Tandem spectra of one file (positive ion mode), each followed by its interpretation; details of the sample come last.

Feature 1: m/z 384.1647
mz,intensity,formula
257.118,29,C16H17O3+
275.128,28,C16H19O4+
285.113,29,C17H17O4+ (loss of CH9NO4)
285.149,28,
303.123,58,C17H19O5+ (loss of CH7NO3)
303.159,36,
321.134,56,C17H21O6+ (loss of CH5NO2)
331.117,44,C18H19O6+ (loss of 2 H2O + NH3)
331.155,42,
349.128,100,C18H21O7+ (loss of H2O + NH3)
349.165,51,
366.158,23,
367.139,77,C18H23O8+ (loss of NH3)
384.165,28,C18H26NO8+ (precursor)
Ion formula C18H26NO8+; adduct and structure open. Estimated probability 1.00. Retention 4.8 min.

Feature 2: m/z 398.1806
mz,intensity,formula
229.122,24,C15H17O2+
257.117,22,C16H17O3+
271.133,35,C17H19O3+
289.144,28,C17H21O4+
299.128,42,C18H19O4+ (loss of CH9NO4)
317.139,72,C18H21O5+ (loss of CH7NO3)
327.123,25,C19H19O5+ (loss of H9NO3)
335.149,50,C18H23O6+ (loss of CH5NO2)
345.133,63,C19H21O6+ (loss of 2 H2O + NH3)
345.170,23,
363.106,22,
363.144,100,C19H23O7+ (loss of H2O + NH3)
381.156,72,C19H25O8+ (loss of NH3)
398.186,22,
Ion C19H28NO8+, likely [M+NH4]+ of C19H24O8; structure open. Estimated probability 0.97. Retention 4.8 min.

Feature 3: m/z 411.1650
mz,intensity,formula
157.101,45,C12H13+
173.096,47,C12H13O+
241.123,53,C16H17O2+
283.133,53,C18H19O3+
287.128,59,C17H19O4+
301.144,66,C18H21O4+
329.139,94,C19H21O5+ (loss of CH6O4)
347.112,44,C18H19O7+ (loss of C2H8O2)
347.150,100,C19H23O6+ (loss of CH2O2 + H2O)
357.133,52,C20H21O6+ (loss of 3 H2O)
365.161,48,C19H25O7+ (loss of CH2O2)
375.144,90,C20H23O7+ (loss of 2 H2O)
393.157,80,
411.168,44,C20H27O9+ (precursor)
Ion formula C20H27O9+; adduct and structure open. Class: Prenol lipids. Estimated probability 1.00. Retention 4.8 min.

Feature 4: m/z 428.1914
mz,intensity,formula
287.128,26,C17H19O4+
301.144,34,C18H21O4+
319.118,25,C17H19O6+
329.139,55,C19H21O5+ (loss of CH9NO4)
333.133,31,C18H21O6+ (loss of C2H9NO3)
347.112,31,C18H19O7+ (loss of C2H11NO2)
347.149,73,C19H23O6+ (loss of CH7NO3)
357.134,30,C20H21O6+ (loss of H9NO3)
365.162,43,
375.144,65,C20H23O7+ (loss of 2 H2O + NH3)
393.115,32,
393.155,100,C20H25O8+ (loss of H2O + NH3)
411.168,43,
428.189,26,C20H30NO9+ (precursor)
Ion C20H30NO9+, likely [M+NH4]+ of C20H26O9; structure open. Estimated probability 0.99. Retention 4.9 min.

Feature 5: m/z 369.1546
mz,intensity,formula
203.107,49,C13H15O2+
217.122,40,C14H17O2+
227.107,43,C15H15O2+
241.123,41,C16H17O2+
245.117,55,C15H17O3+
259.133,70,C16H19O3+
269.118,36,C17H17O3+
277.143,37,C16H21O4+ (loss of C2H4O4)
287.128,84,C17H19O4+ (loss of CH6O4)
291.123,40,C16H19O5+ (loss of C2H6O3)
305.139,100,C17H21O5+ (loss of CH2O2 + H2O)
323.150,38,C17H23O6+ (loss of CH2O2)
333.134,82,C18H21O6+ (loss of 2 H2O)
351.145,79,C18H23O7+ (loss of H2O)
Ion formula C18H25O8+; adduct and structure open. Estimated probability 1.00. Retention 4.9 min.

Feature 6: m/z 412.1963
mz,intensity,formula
271.133,25,C17H19O3+
303.123,26,C17H19O5+
313.144,46,C19H21O4+ (loss of CH9NO4)
331.117,50,C18H19O6+ (loss of C2H11NO2)
331.154,62,C19H23O5+ (loss of CH7NO3)
341.139,24,C20H21O5+ (loss of H9NO3)
349.128,48,C18H21O7+ (loss of C2H9NO)
349.165,34,C19H25O6+ (loss of CH5NO2)
359.112,32,
359.150,67,C20H23O6+ (loss of 2 H2O + NH3)
377.122,57,
377.161,100,C20H25O7+ (loss of H2O + NH3)
395.133,40,
395.177,53,
Ion C20H30NO8+, likely [M+NH4]+ of C20H26O8; structure open. Estimated probability 0.96. Retention 4.9 min.

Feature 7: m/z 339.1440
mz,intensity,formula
145.101,41,C11H13+
159.117,39,C12H15+
173.096,41,C12H13O+
187.112,47,C13H15O+
215.107,55,C14H15O2+
229.122,57,C15H17O2+
247.133,43,C15H19O3+ (loss of C2H4O4)
257.117,67,C16H17O3+ (loss of CH6O4)
261.111,41,
275.128,100,C16H19O4+ (loss of CH2O2 + H2O)
293.139,65,C16H21O5+ (loss of CH2O2)
303.123,74,C17H19O5+ (loss of 2 H2O)
321.134,93,C17H21O6+ (loss of H2O)
339.146,74,C17H23O7+ (precursor)
Ion C17H23O7+, likely [M+H]+ of C17H22O7; structure open. Estimated probability 0.97. Retention 4.9 min.

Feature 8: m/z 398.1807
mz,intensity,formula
271.133,30,C17H19O3+
275.128,20,C16H19O4+
289.143,21,C17H21O4+
299.128,39,C18H19O4+ (loss of CH9NO4)
303.123,23,C17H19O5+ (loss of C2H9NO3)
317.139,67,C18H21O5+ (loss of CH7NO3)
327.123,21,C19H19O5+ (loss of H9NO3)
335.149,46,C18H23O6+ (loss of CH5NO2)
345.134,58,C19H21O6+ (loss of 2 H2O + NH3)
345.170,21,
363.144,100,C19H23O7+ (loss of H2O + NH3)
363.182,21,
381.155,70,C19H25O8+ (loss of NH3)
398.185,30,C19H28NO8+ (precursor)
Ion C19H28NO8+, likely [M+NH4]+ of C19H24O8; structure open. Estimated probability 0.98. Retention 4.9 min.

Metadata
Source given for the study: environmental samples
Instrument: Q Exactive
Study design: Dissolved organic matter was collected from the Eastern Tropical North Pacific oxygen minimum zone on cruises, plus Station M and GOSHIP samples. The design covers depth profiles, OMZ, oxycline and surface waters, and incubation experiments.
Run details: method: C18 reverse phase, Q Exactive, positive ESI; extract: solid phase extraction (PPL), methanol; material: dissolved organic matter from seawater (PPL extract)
Study: Lab ETNP 2017 and 2018
Accession: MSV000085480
